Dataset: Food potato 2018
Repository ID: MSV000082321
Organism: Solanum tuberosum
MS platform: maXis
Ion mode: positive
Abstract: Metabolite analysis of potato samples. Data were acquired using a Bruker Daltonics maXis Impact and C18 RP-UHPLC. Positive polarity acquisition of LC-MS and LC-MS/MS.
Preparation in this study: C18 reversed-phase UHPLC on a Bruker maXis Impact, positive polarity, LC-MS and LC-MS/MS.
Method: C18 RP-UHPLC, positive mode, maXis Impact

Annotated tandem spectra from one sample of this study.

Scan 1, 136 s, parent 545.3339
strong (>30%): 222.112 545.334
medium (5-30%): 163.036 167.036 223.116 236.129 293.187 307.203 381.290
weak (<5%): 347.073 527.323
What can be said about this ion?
C29H45N4O6+; most likely C29H44N4O6 as [M+H]+. No structure assigned. Class: Phenols.
Peaks:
- 222.112 = C12H16NO3+
- 293.187 = C19H23N3+•
- 307.203 = C20H25N3+•
- 381.290 = C25H37N2O+ (C4H8N2O5 lost)
- 527.323 = C29H43N4O5+ (H2O lost)
- 545.334 = C29H45N4O6+ (precursor)

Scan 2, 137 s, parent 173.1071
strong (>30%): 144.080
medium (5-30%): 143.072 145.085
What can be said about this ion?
The ion is C11H13N2+. Class: Indoles and derivatives.
Peaks:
- 143.072 = C10H9N+•
- 144.080 = C10H10N+ (CH3N lost)

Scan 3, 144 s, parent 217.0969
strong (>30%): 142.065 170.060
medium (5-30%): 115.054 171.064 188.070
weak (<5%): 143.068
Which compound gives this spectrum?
C12H13N2O2+; most likely C12H12N2O2 as [M+H]+. No structure assigned.
Structure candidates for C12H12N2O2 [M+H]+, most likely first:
- 2,3,4,5-tetrahydro-1H-pyrido[4,3-b]indole-6-carboxylic acid, O=C(O)c1cccc2c3c([nH]c12)CCNC3: 0.10
- other: 0.90
Peaks:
- 115.054 = C9H7+ (C3H6N2O2 lost)
- 142.065 = C10H8N+ (C2H5NO2 lost)
- 170.060 = C11H8NO+ (CH5NO lost)
- 188.070 = C11H10NO2+ (CH3N lost)

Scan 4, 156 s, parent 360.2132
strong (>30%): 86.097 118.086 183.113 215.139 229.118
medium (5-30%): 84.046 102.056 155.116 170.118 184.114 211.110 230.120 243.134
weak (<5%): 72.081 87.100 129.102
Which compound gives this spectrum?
C16H30N3O6+; most likely C16H29N3O6 as [M+H]+. No structure assigned.
Structure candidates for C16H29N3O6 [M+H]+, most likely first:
- Ile-Glu-Val, CCC(C)C(N)C(=O)NC(CCC(=O)O)C(=O)NC(C(=O)O)C(C)C: 0.11
- Leu-Glu-Val, CC(C)CC(N)C(=O)NC(CCC(=O)O)C(=O)NC(C(=O)O)C(C)C: 0.06
- other: 0.83
Peaks:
- 72.081 = C4H10N+
- 102.056 = C4H8NO2+
- 118.086 = C5H12NO2+
- 129.102 = C6H13N2O+
- 170.118 = C9H16NO2+ (C7H14N2O4 lost)
- 183.113 = C9H15N2O2+ (C7H15NO4 lost)
- 215.139 = C10H19N2O3+ (C6H11NO3 lost)
- 229.118 = C10H17N2O4+ (C6H13NO2 lost)
- 243.134 = C11H19N2O4+ (C5H11NO2 lost)

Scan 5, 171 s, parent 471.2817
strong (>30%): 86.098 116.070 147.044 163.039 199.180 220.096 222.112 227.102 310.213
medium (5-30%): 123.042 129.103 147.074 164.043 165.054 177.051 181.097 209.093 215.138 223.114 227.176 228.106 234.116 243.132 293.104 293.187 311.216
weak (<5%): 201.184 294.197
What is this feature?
C22H39N4O7+; most likely C22H38N4O7 as [M+H]+. No structure assigned.
Structure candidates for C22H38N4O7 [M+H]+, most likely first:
- CC(C)CC(N)C(=O)NC(CC(C)C)C(=O)NC(CCC(=O)O)C(=O)N1CCCC1C(=O)O (in silico): 0.04
- CCC(C)C(NC(=O)C(N)CC(C)C)C(=O)NC(CCC(=O)O)C(=O)N1CCCC1C(=O)O (in silico): 0.04
- CCC(C)C(N)C(=O)NC(CC(C)C)C(=O)NC(CCC(=O)O)C(=O)N1CCCC1C(=O)O (in silico): 0.03
- other: 0.89
Peaks:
- 116.070 = C5H10NO2+
- 129.103 = C6H13N2O+
- 147.044 = C9H7O2+
- 163.039 = C9H7O3+
- 165.054 = C9H9O3+
- 177.051 = C5H9N2O5+
- 181.097 = C9H13N2O2+
- 199.180 = C11H23N2O+
- 209.093 = C10H13N2O3+
- 215.138 = C10H19N2O3+
- 220.096 = C12H14NO3+
- 222.112 = C12H16NO3+
- 227.102 = C10H15N2O4+
- 227.176 = C12H23N2O2+
- 294.197 = C19H24N3+ (C3H15NO7 lost)
- 310.213 = C16H28N3O3+ (C6H11NO4 lost)

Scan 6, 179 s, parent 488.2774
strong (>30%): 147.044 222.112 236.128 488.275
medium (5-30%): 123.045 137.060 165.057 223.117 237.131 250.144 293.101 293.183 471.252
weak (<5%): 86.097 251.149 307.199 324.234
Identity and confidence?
The ion is C26H38N3O6+. Class: Phenols.
Peaks:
- 86.097 = C5H12N+
- 137.060 = C8H9O2+
- 147.044 = C9H7O2+
- 165.057 = C12H7N+•
- 222.112 = C12H16NO3+
- 236.128 = C13H18NO3+
- 250.144 = C14H20NO3+
- 488.275 = C26H38N3O6+ (precursor)

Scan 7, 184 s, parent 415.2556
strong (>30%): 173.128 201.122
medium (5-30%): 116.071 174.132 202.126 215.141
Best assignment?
C19H35N4O6+; most likely C19H34N4O6 as [M+H]+. No structure assigned.
Structure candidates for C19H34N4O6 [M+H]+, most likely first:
- CC(C)CC(NC(=O)C(N)CO)C(=O)NC(C(=O)N1CCCC1C(=O)O)C(C)C (in silico): 0.06
- CCC(C)C(NC(=O)C(N)CO)C(=O)NC(C(=O)N1CCCC1C(=O)O)C(C)C (in silico): 0.05
- other: 0.89
Peaks:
- 116.071 = C5H10NO2+
- 173.128 = C8H17N2O2+
- 201.122 = C9H17N2O3+

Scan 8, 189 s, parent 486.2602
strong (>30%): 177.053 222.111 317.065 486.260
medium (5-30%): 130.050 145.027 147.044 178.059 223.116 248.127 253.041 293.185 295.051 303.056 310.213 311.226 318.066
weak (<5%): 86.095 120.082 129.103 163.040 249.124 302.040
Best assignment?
C26H36N3O6+; most likely C26H35N3O6 as [M+H]+. No structure assigned.
Structure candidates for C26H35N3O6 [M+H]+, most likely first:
- COc1cc(C=CC(=O)NCCCCNCCCNC(=O)CCc2ccc(O)c(O)c2)ccc1O (in silico): 0.17
- other: 0.83
Peaks:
- 130.050 = C5H8NO3+
- 147.044 = C9H7O2+
- 177.053 = C8H7N3O2+•
- 249.124 = C13H17N2O3+
- 293.185 = C16H25N2O3+ (C10H11NO3 lost)
- 302.040 = C13H8N3O6+ (C13H28 lost)
- 310.213 = C16H28N3O3+ (C10H8O3 lost)
- 317.065 = C14H11N3O6+•
- 486.260 = C26H36N3O6+ (precursor)

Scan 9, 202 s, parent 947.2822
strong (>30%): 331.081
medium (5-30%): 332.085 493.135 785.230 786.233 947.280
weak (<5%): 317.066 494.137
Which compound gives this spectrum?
The ion is C44H51O23+. Class: Flavonoids.
Peaks:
- 317.066 = C16H13O7+
- 331.081 = C17H15O7+
- 493.135 = C23H25O12+
- 785.230 = C38H41O18+ (C6H10O5 lost)
- 947.280 = C44H51O23+ (precursor)

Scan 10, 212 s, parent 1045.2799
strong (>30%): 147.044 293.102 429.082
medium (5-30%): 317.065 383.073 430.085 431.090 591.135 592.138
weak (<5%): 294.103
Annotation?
The ion is C48H53O26+. Class: Flavonoids.
Peaks:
- 147.044 = C9H7O2+
- 293.102 = C15H17O6+
- 317.065 = C16H13O7+
- 429.082 = C21H17O10+
- 591.135 = C27H27O15+

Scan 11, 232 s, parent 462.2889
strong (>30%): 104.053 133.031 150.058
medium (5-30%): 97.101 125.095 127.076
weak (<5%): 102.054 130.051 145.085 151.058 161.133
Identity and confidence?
Tentative composition C23H44NO6S+.
Peaks:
- 97.101 = C7H13+
- 102.054 = C4H8NO2+
- 104.053 = C4H10NS+
- 125.095 = C8H13O+
- 127.076 = C7H11O2+
- 133.031 = C5H9O2S+
- 150.058 = C5H12NO2S+
- 151.058 = C9H11S+

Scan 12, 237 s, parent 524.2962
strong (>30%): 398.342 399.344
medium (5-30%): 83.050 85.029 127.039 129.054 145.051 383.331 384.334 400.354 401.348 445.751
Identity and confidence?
No confident match or formula.

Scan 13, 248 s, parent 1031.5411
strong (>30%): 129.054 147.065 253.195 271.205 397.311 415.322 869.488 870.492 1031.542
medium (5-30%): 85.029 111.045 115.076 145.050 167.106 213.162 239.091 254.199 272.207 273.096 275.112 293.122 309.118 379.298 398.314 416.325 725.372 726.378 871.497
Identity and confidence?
The ion is C51H83O21+. Class: Steroids and steroid derivatives.
Peaks:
- 115.076 = C6H11O2+
- 129.054 = C6H9O3+
- 145.050 = C6H9O4+
- 147.065 = C6H11O4+
- 167.106 = C10H15O2+
- 239.091 = C12H15O5+
- 253.195 = C19H25+
- 271.205 = C19H27O+
- 273.096 = C12H17O7+
- 275.112 = C12H19O7+
- 293.122 = C12H21O8+
- 309.118 = C12H21O9+
- 379.298 = C27H39O+
- 397.311 = C27H41O2+
- 415.322 = C27H43O3+
- 725.372 = C37H57O14+
- 869.488 = C45H73O16+ (C6H10O5 lost)
- 1031.542 = C51H83O21+ (precursor)
